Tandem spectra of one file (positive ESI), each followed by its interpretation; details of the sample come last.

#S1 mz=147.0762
**Tall, above 20% of base peak** 130.0498 [C5H8NO3+ (NH3 lost)] 84.0444 [C4H6NO+ (CH5NO2 lost)]
**Medium, 5-20%** 102.0549 [C4H8NO2+ (CH3NO lost)] 101.0709 [C4H9N2O+ (CH2O2 lost)] 87.0440 84.0808 60.0812
**Short, below 5%** 147.0762 [precursor] 130.0862
Identity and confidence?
Putatively Glutamine (C5H10N2O3, [M+H]+): N=C(O)CCC(N)C(=O)O. tR 18 s.

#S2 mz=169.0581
**Tall, above 20% of base peak** 152.0317 [C5H7NNaO3+ (NH3 lost)] 151.0477 [C5H8N2NaO2+ (H2O lost)]
**Medium, 5-20%** 169.0585 [precursor] 124.0868 124.0368 [C4H7NNaO2+ (CH3NO lost)] 109.0760
**Short, below 5%** 96.0680
What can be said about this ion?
C5H10N2O3, seen as [M+Na]+; assigned to Glutamine, NC(=O)CCC(N)C(=O)O. tR 19 s.
Ranked candidates for C5H10N2O3 [M+Na]+: Glutamine, NC(=O)CCC(N)C(=O)O, p=93%; something else, p=7%

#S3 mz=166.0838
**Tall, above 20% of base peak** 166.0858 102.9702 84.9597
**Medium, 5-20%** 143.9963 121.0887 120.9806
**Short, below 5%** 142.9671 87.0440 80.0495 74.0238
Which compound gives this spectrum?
Unknown. tR 21 s.

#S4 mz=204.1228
**Tall, above 20% of base peak** 204.1230 [precursor] 85.0284 [C4H5O2+ acylcarnitine marker]
**Medium, 5-20%** 145.0494 [C6H9O4+ (C3H9N lost)] 60.0812 [C3H10N+ protonated trimethylamine]
**Short, below 5%** 144.1019 [C7H14NO2+ (C2H4O2 lost)]
What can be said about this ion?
[M]+, C9H18NO4, CC(=O)OC(CC(=O)O)C[N+](C)(C)C, Acetylcarnitine [level 2]. tR 23 s.

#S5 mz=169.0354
**Tall, above 20% of base peak** 169.0354 [precursor] 141.0405 [C4H5N4O2+ (CO lost)] 126.0296 [C4H4N3O2+ (HNCO lost)]
**Medium, 5-20%** 152.0089
**Short, below 5%** 144.0402 99.0187 [C3H3N2O2+ (C2H2N2O lost)] 98.0348 [C3H4N3O+ (C2HNO2 lost)] 70.0402 55.0294
Best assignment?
Putatively Uric acid (C5H4N4O3, [M+H]+): O=c1[nH]c(=O)c2[nH]c(=O)[nH]c2[nH]1. tR 24 s.

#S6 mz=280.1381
**Tall, above 20% of base peak** 262.1278 [C11H20NO6+ (H2O lost)] 244.1176 [C11H18NO5+ (2 H2O lost)] 234.9807 216.1231 [C10H18NO4+ (CH2O2 + H2O lost)] 174.9687 160.0967 [C7H14NO3+ (C4H8O4 lost)] 118.0861 [C5H12NO2+ (C6H10O5 lost)] 114.0912 [C6H12NO+ (C5H10O6 lost)] 85.0284 [C4H5O2+ (C7H17NO5 lost)] 72.0810 [C4H10N+]
What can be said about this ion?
C11H22NO7+; most likely C11H21NO7 as [M+H]+. No structure assigned. tR 24 s.
Ranked candidates for C11H21NO7 [M+H]+: CC(C)C(NC(C=O)C(O)C(O)C(O)CO)C(=O)O, p=15%; N-(1-deoxy-fructopyranos-1-yl)-valine betaine, CC(C)C(NCC1(O)OCC(O)C(O)C1O)C(=O)O, p=10%; CC(C)C(NCC(=O)C(O)C(O)C(O)CO)C(=O)O, p=7%; N-(1-Deoxy-1-fructosyl)valine, CC(C)C(NCC1(O)OC(CO)C(O)C1O)C(=O)O, p=5%; CC(C)C(NC1OC(CO)C(O)C(O)C1O)C(=O)O, p=4%; something else, p=59%

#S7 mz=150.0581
**Tall, above 20% of base peak** 133.0316 [C5H9O2S+ (NH3 lost)] 104.0527 [C4H10NS+ (CH2O2 lost)] 102.0548 [C4H8NO2+ (CH4S lost)] 61.0110 [C2H5S+ (C3H7NO2 lost)] 56.0499 [C3H6N+ (C2H6O2S lost)]
**Medium, 5-20%** 150.0582 [precursor] 87.0262 [C4H7S+ (CH5NO2 lost)] 86.0600 74.0602 [C3H8NO+ (C2H4OS lost)]
**Short, below 5%** 74.0238 [C2H4NO2+ (C3H8S lost)]
What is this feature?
Putatively Methionine (C5H11NO2S, [M+H]+): S(C)CCC(N)C(=O)O. tR 24 s.

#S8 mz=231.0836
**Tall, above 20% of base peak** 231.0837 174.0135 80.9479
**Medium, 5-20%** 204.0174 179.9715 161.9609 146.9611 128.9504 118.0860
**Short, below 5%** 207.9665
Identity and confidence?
Unknown. tR 27 s.

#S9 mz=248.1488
**Tall, above 20% of base peak** 248.1489 [precursor] 85.0284 [C4H5O2+ (C7H17NO3 lost)] 80.9479
**Medium, 5-20%** 191.0398 189.0757 [C8H13O5+ (C3H9N lost)] 103.0387 [C4H7O3+ (C7H15NO2 lost)] 60.0811 [C3H10N+ (C8H12O5 lost)]
**Short, below 5%** 135.0023
Identity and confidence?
Level 3: CAR 4:0;O | C11H21NO5 | [M+H]+. tR 27 s.

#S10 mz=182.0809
**Tall, above 20% of base peak** 165.0545 [C9H9O3+ (NH3 lost)] 136.0756 [C8H10NO+ (CH2O2 lost)] 123.0439 [C7H7O2+ (C2H5NO lost)] 119.0490 [C8H7O+ (CH5NO2 lost)]
**Medium, 5-20%** 147.0439 [C9H7O2+ (H2O + NH3 lost)] 91.0541 [C7H7+ (C2H5NO3 lost)]
**Short, below 5%** 182.0809 [precursor] 137.0790 95.0490 [C6H7O+ (C3H5NO2 lost)]
Which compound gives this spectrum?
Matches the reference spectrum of Tyrosine. Formula C9H11NO3, ion [M+H]+, structure NC(Cc1ccc(O)cc1)C(=O)O. tR 28 s.

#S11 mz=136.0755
**Tall, above 20% of base peak** 136.0756 [precursor] 119.0490 [C8H7O+ (NH3 lost)] 91.0541 [C7H7+ (CH3NO lost)]
**Short, below 5%** 120.0523 118.0650 107.0488 92.0574
What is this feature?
The ion is C8H10NO+. Possibly formed in the source. tR 28 s.

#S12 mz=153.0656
**Tall, above 20% of base peak** 153.0658 [precursor]
**Short, below 5%** 136.0389 [C7H6NO2+ (NH3 lost)] 135.0550 [C7H7N2O+ (H2O lost)] 129.9789 126.0548 [C6H8NO2+ (HCN lost)] 122.0236 [C6H4NO2+ (CH5N lost)] 111.9681 110.0600 [C6H8NO+ (HNCO lost)] 92.0494 [C6H6N+ (CH3NO2 lost)] 70.9418
What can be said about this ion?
C7H8N2O2, seen as [M+H]+; assigned to N1-Methyl-2-pyridone-5-carboxamide, Cn1cc(C(N)=O)ccc1=O. Likely class: Pyridines and derivatives. tR 35 s.
Ranked candidates for C7H8N2O2 [M+H]+: N1-Methyl-2-pyridone-5-carboxamide, Cn1cc(C(N)=O)ccc1=O, p=95%; something else, p=5%

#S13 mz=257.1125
**Tall, above 20% of base peak** 257.1136 [precursor] 240.0865 [C11H14NO5+ (NH3 lost)] 234.0651 125.0709 [C6H9N2O+ (C5H8O4 lost)] 108.0443 [C6H6NO+ (C5H11NO4 lost)]
**Medium, 5-20%** 84.9598 82.0649 [C5H8N+ (C6H9NO5 lost)] 80.9479
What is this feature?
C11H17N2O5+; most likely C11H16N2O5 as [M+H]+. No structure assigned. tR 35 s.
Ranked candidates for C11H16N2O5 [M+H]+: 1-(beta-Ribofuranosyl)-1,4-dihydronicotinamide, NC(=O)C1=CN(C2OC(CO)C(O)C2O)C=CC1, p=50%; something else, p=50%

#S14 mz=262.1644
**Tall, above 20% of base peak** 262.1643 [precursor] 145.0496 [C6H9O4+ (C6H15NO lost)] 85.0284 [C4H5O2+ (C8H19NO3 lost)]
**Medium, 5-20%** 136.0753 [C8H10NO+ (C4H14O4 lost)] 86.0963 [C5H12N+ (C7H12O5 lost)] 84.9597 60.0811 [C3H10N+]
What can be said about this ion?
[M+H]+ of CAR 5:0;O, C12H23NO5 (rule-based lipid annotation). Only the carbons, unsaturation and extra oxygens of the chain are known. tR 35 s.

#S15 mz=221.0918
**Tall, above 20% of base peak** 203.0806 [C11H11N2O2+ (H2O lost)] 175.0864 [C10H11N2O+ (CH2O2 lost)] 158.0598 [C10H8NO+ (CH5NO2 lost)] 157.0762 [C10H9N2+ (CH2O2 + H2O lost)] 130.0646 [C9H8N+ (C2H5NO3 lost)] 90.9767
**Medium, 5-20%** 221.0924 [precursor] 132.0442 [C8H6NO+ (C3H7NO2 lost)] 130.0498 [C5H8NO3+ (C6H5N lost)] 88.0393 [C3H6NO2+ (C8H7NO lost)]
What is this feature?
C11H13N2O3+; most likely C11H12N2O3 as [M+H]+. No structure assigned. tR 35 s.
Ranked candidates for C11H12N2O3 [M+H]+: Oxindolylalanine, NC(CC1C(=O)Nc2ccccc21)C(=O)O, p=33%; O=C(O)C1CC2(O)c3ccccc3NC2N1, p=12%; O=CC1CC2(O)c3ccccc3NC2(O)N1, p=5%; something else, p=50%

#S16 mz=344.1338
**Tall, above 20% of base peak** 308.1108 224.0918 [C11H14NO4+ (C4H8O4 lost)] 182.0811 [C9H12NO3+ (C6H10O5 lost)] 178.0859 [C10H12NO2+ (C5H10O6 lost)] 165.0545 [C9H9O3+ (C6H13NO5 lost)] 136.0756 [C8H10NO+] 123.0439 [C7H7O2+] 85.0284 [C4H5O2+]
**Medium, 5-20%** 326.1211 280.1185 [C14H18NO5+ (CH2O2 + H2O lost)]
What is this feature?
The ion is C15H22NO8+. tR 36 s.

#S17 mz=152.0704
**Tall, above 20% of base peak** 152.0705 [precursor] 110.0600 [C6H8NO+ (C2H2O lost)]
**Medium, 5-20%** 129.9789 128.0193 111.9683
**Short, below 5%** 111.0632 111.0437 70.9419 59.0734 58.0655
What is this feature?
C8H10NO2+; most likely C8H9NO2 as [M+H]+. No structure assigned. tR 41 s.
Ranked candidates for C8H9NO2 [M+H]+: Acetaminophen, CC(=O)Nc1ccc(O)cc1, p=36%; 2-Acetamidophenol, CC(=O)Nc1ccccc1O, p=5%; something else, p=59%

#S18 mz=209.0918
**Tall, above 20% of base peak** 192.0654 [C10H10NO3+ (NH3 lost)] 174.0549 [C10H8NO2+ (H2O + NH3 lost)] 150.0549 [C8H8NO2+ (C2H5NO lost)] 146.0599 [C9H8NO+ (CH5NO2 lost)] 136.0756 [C8H10NO+ (C2H3NO2 lost)] 120.0443 [C7H6NO+ (C3H7NO2 lost)] 94.0651 [C6H8N+ (C4H5NO3 lost)]
**Medium, 5-20%** 118.0650 [C8H8N+ (C2H5NO3 lost)] 99.0077 [C4H3O3+ (C6H10N2 lost)] 74.0238 [C2H4NO2+ (C8H9NO lost)]
Best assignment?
Putatively Kynurenine (C10H12N2O3, [M+H]+): Nc1ccccc1C(=O)CC(N)C(=O)O. tR 46 s.

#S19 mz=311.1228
**Tall, above 20% of base peak** 182.0812 [C9H12NO3+ (C5H7NO3 lost)] 165.0548 [C9H9O3+ (C5H10N2O3 lost)] 136.0760 [C8H10NO+ tyrosine immonium] 84.0446 [C4H6NO+]
**Medium, 5-20%** 294.0970 [C14H16NO6+ (NH3 lost)] 288.9274 147.0440 [C9H7O2+ (C5H12N2O4 lost)] 130.0499 [C5H8NO3+ (C9H11NO3 lost)] 123.0440 [C7H7O2+ (C7H12N2O4 lost)] 119.0495 [C8H7O+ (C6H12N2O5 lost)]
What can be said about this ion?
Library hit: Glutamyltyrosine; C14H18N2O6; [M+H]+; NC(CCC(O)=NC(Cc1ccc(O)cc1)C(=O)O)C(=O)O. tR 56 s.

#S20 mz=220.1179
**Tall, above 20% of base peak** 220.1184 [precursor] 202.1072 [C9H16NO4+ (H2O lost)] 184.0968 [C9H14NO3+ (2 H2O lost)] 90.9766 90.0549 [C3H8NO2+ (C6H10O3 lost)]
**Medium, 5-20%** 124.0756 [C7H10NO+ (C2H8O4 lost)] 116.0340 [C4H6NO3+ (C5H12O2 lost)]
**Short, below 5%** 103.0754 [C5H11O2+ (C4H7NO3 lost)] 98.0237 [C4H4NO2+ (C5H14O3 lost)] 72.0447 [C3H6NO+ (C6H12O4 lost)]
Identity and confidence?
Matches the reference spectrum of pantothenic acid. Formula C9H17NO5, ion [M+H]+, structure CC(C)(CO)C(O)C(=O)NCCC(=O)O. tR 60 s.

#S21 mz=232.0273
**Tall, above 20% of base peak** 152.0706 [C8H10NO2+ (SO3 lost)]
**Medium, 5-20%** 232.0269 [precursor] 153.0734 110.0599 [C6H8NO+ (C2H2O4S lost)]
**Short, below 5%** 204.9325 84.9597
What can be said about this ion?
C8H9NO5S, seen as [M+H]+; assigned to Paracetamol sulfate, CC(=O)Nc1ccc(OS(=O)(=O)O)cc1. tR 60 s.
Ranked candidates for C8H9NO5S [M+H]+: Paracetamol sulfate, CC(=O)Nc1ccc(OS(=O)(=O)O)cc1, p=91%; something else, p=9%

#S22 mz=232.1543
**Tall, above 20% of base peak** 232.1542 [precursor] 152.0704 [C8H10NO2+ (C3H12O2 lost)] 85.0285 [C4H5O2+ (C7H17NO2 lost)]
**Medium, 5-20%** 173.0809 [C8H13O4+ (C3H9N lost)] 110.0602 [C6H8NO+ (C5H14O3 lost)] 84.9598 60.0812 [C3H10N+ (C8H12O4 lost)]
**Short, below 5%** 208.9549 204.9340 176.9383
Annotation?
Fragments are those of a acylcarnitine. Mass fits CAR 4:0, C11H21NO4, as [M+H]+. The spectrum gives chain length, not branching or attachment site. tR 63 s.

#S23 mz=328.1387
**Tall, above 20% of base peak** 264.8728 226.8940 208.0969 [C11H14NO3+ (C4H8O4 lost)] 166.0862 [C9H12NO2+ (C6H10O5 lost)] 162.0909 [C10H12NO+ (C5H10O6 lost)] 120.0806 [C8H10N+]
**Medium, 5-20%** 292.1174 [C15H18NO5+ (2 H2O lost)] 282.8824 246.1133 [C14H16NO3+ (CH6O4 lost)] 97.0280 [C5H5O2+]
Annotation?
C15H22NO7+; most likely C15H21NO7 as [M+H]+. No structure assigned. tR 86 s.
Ranked candidates for C15H21NO7 [M+H]+: O=C(O)C(Cc1ccccc1)NC1OC(CO)C(O)C(O)C1O (in silico), p=20%; something else, p=80%

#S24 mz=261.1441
**Tall, above 20% of base peak** 237.9089 132.1019 [C6H14NO2+ (C5H7NO3 lost)] 86.0965 [C5H12N+ (C6H9NO5 lost)] 84.9598 84.0443 [C4H6NO+ (C7H15NO4 lost)]
**Medium, 5-20%** 261.1437 [precursor] 244.1176 [C11H18NO5+ (NH3 lost)] 198.1125 [C10H16NO3+ (CH5NO2 lost)] 173.0490 130.0504 [C5H8NO3+ (C6H13NO2 lost)]
What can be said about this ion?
[M+H]+ of gamma-Glutamylleucine (C11H20N2O5); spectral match. CC(C)CC(NC(=O)CCC(N)C(=O)O)C(=O)O Isomers are not excluded. tR 93 s.

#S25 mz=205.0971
**Tall, above 20% of base peak** 188.0706 [C11H10NO2+ (NH3 lost)] 146.0600 [C9H8NO+ (C2H5NO lost)]
**Medium, 5-20%** 189.0739 159.0918 [C10H11N2+ (CH2O2 lost)] 144.0808 [C10H10N+ (CH3NO2 lost)] 132.0806 [C9H10N+ (C2H3NO2 lost)] 118.0651 [C8H8N+ (C3H5NO2 lost)]
**Short, below 5%** 170.0600 [C11H8NO+ (H2O + NH3 lost)] 147.0635
What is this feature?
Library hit: Tryptophan; C11H12N2O2; [M+H]+; NC(Cc1c[nH]c2ccccc12)C(=O)O. The isomer O=C(O)CNCc1c[nH]c2ccccc12 fits about as well. tR 94 s.

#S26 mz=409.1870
**Tall, above 20% of base peak** 205.0970 [C11H13N2O2+] 188.0705 [C11H10NO2+]
**Medium, 5-20%** 189.0738 146.0600 [C9H8NO+]
Identity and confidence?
The ion is C22H25N4O4+. tR 98 s.
Ranked candidates for C11H12N2O2 [2M+H]+: Tryptophan, NC(Cc1c[nH]c2ccccc12)C(=O)O, p=30%; something else, p=70%

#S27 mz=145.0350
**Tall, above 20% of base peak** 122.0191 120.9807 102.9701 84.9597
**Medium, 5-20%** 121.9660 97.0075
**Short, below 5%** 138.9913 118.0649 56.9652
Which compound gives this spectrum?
Not annotated. tR 103 s.

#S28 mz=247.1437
**Tall, above 20% of base peak** 188.0704 [C11H10NO2+ (C3H9N lost)] 146.0599 [C9H8NO+ (C5H11NO lost)] 60.0811 [C3H10N+ protonated trimethylamine]
**Medium, 5-20%** 224.9270
**Short, below 5%** 189.0740 144.0802 [C10H10N+ (C4H9NO2 lost)]
Which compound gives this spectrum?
C14H18N2O2, seen as [M+H]+. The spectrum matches Hypaphorine, C[N+](C)(C)C(Cc1c[nH]c2ccccc12)C(=O)[O-] (MSI level 2). tR 154 s.

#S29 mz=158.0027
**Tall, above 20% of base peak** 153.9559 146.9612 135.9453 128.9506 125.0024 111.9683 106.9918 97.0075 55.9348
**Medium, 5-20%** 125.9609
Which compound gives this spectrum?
Unknown. tR 158 s.

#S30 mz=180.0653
**Tall, above 20% of base peak** 111.9682 105.0334 [C7H5O+ (C2H5NO2 lost)]
**Medium, 5-20%** 157.9740 129.9789
**Short, below 5%** 139.9633 106.0369
Identity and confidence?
The ion is C9H10NO3+. Likely class: Benzene and substituted derivatives. tR 176 s.

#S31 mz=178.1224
**Tall, above 20% of base peak** 178.1223 [precursor] 131.9741 119.0491 [C8H7O+ (C3H9N lost)] 58.0655 [C3H8N+ (C8H8O lost)]
**Medium, 5-20%** 155.9748 149.9844 113.9634 91.0543 [C7H7+ (C4H9NO lost)] 88.0213
**Short, below 5%** 141.9590
Annotation?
The ion is C11H16NO+. tR 183 s.
Ranked candidates for C11H16NO [M]+: (2-formylphenyl)methyl-trimethylazanium, C[N+](C)(C)Cc1ccccc1C=O, p=30%; (3-formylphenyl)methyl-trimethylazanium, C[N+](C)(C)Cc1cccc(C=O)c1, p=27%; trimethyl(phenacyl)azanium, C[N+](C)(C)CC(=O)c1ccccc1, p=10%; (4-formylphenyl)methyl-trimethylazanium, C[N+](C)(C)Cc1ccc(C=O)cc1, p=8%; something else, p=25%

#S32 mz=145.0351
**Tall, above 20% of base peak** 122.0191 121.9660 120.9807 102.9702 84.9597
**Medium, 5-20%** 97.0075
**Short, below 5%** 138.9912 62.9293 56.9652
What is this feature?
Unassigned. tR 194 s.

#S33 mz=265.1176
**Tall, above 20% of base peak** 130.0498 [C5H8NO3+ (C8H9NO lost)] 84.0444 [C4H6NO+ (C9H11NO3 lost)]
**Medium, 5-20%** 147.0761 [C5H11N2O3+ (C8H6O lost)] 136.0756 [C8H10NO+ (C5H7NO3 lost)] 129.0657 [C5H9N2O2+ (C8H8O2 lost)] 91.0541 [C7H7+ benzyl/tropylium]
Annotation?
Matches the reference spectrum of Phenylacetylglutamine. Formula C13H16N2O4, ion [M+H]+, structure OC(=N)CCC(N=C(O)Cc1ccccc1)C(=O)O. tR 195 s.

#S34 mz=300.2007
**Tall, above 20% of base peak** 283.1746 [C12H27O7+ (NH3 lost)] 133.0858 [C6H13O3+ (C6H17NO4 lost)] 89.0597 [C4H9O2+]
**Medium, 5-20%** 177.1122
**Short, below 5%** 239.1488 [C10H23O6+ (C2H7NO lost)] 195.1227
What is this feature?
C12H26O7, seen as [M+NH4]+; assigned to Hexaethylene glycol, OCCOCCOCCOCCOCCOCCO. tR 199 s.
Ranked candidates for C12H26O7 [M+NH4]+: Hexaethylene glycol, OCCOCCOCCOCCOCCOCCO, p=95%; something else, p=5%

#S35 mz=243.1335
**Tall, above 20% of base peak** 130.0499 [C5H8NO3+ (C6H11NO lost)] 129.0658 [C5H9N2O2+ (C6H10O2 lost)] 84.0444 [C4H6NO+ (C7H13NO3 lost)]
**Medium, 5-20%** 147.0767 [C5H11N2O3+ (C6H8O lost)] 123.0966 114.0916 [C6H12NO+ (C5H7NO3 lost)] 69.0703 [C5H9+ (C6H10N2O4 lost)]
**Short, below 5%** 86.0244 [C3H4NO2+ (C8H15NO2 lost)]
Annotation?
C11H19N2O4+; most likely C11H18N2O4 as [M+H]+. No structure assigned. tR 205 s.

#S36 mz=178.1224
**Tall, above 20% of base peak** 178.1224 [precursor] 119.0490 [C8H7O+ (C3H9N lost)]
**Medium, 5-20%** 155.9747 149.9852 131.9740 91.0539 [C7H7+ (C4H9NO lost)] 88.0214 58.0655 [C3H8N+ (C8H8O lost)]
**Short, below 5%** 159.9697 146.9611
Annotation?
The ion is C11H16NO+. tR 214 s.
Ranked candidates for C11H16NO [M]+: trimethyl(phenacyl)azanium, C[N+](C)(C)CC(=O)c1ccccc1, p=23%; (3-formylphenyl)methyl-trimethylazanium, C[N+](C)(C)Cc1cccc(C=O)c1, p=18%; (2-formylphenyl)methyl-trimethylazanium, C[N+](C)(C)Cc1ccccc1C=O, p=17%; (4-formylphenyl)methyl-trimethylazanium, C[N+](C)(C)Cc1ccc(C=O)cc1, p=4%; something else, p=38%

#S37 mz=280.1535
**Tall, above 20% of base peak** 280.1536 [precursor] 85.0284 [C4H5O2+ (C11H17NO2 lost)]
**Medium, 5-20%** 221.0805 [C12H13O4+ (C3H9N lost)] 60.0812 [C3H10N+]
**Short, below 5%** 91.0542
Best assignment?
The ion is C15H22NO4+. tR 217 s.

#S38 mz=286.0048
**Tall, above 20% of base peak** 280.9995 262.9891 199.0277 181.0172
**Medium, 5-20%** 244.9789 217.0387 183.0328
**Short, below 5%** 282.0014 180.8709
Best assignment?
Not annotated. tR 220 s.

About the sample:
Source: Homo sapiens
Instrument: Q Exactive
Run details: extract: 80% ethanol; dose: dilution factor 0.5; method: C18 Polar column, Q Exactive, LC-MS/MS; material: serum (NIST SRM 1950)
Dataset: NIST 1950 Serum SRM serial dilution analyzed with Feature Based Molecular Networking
Tags: Benchmark
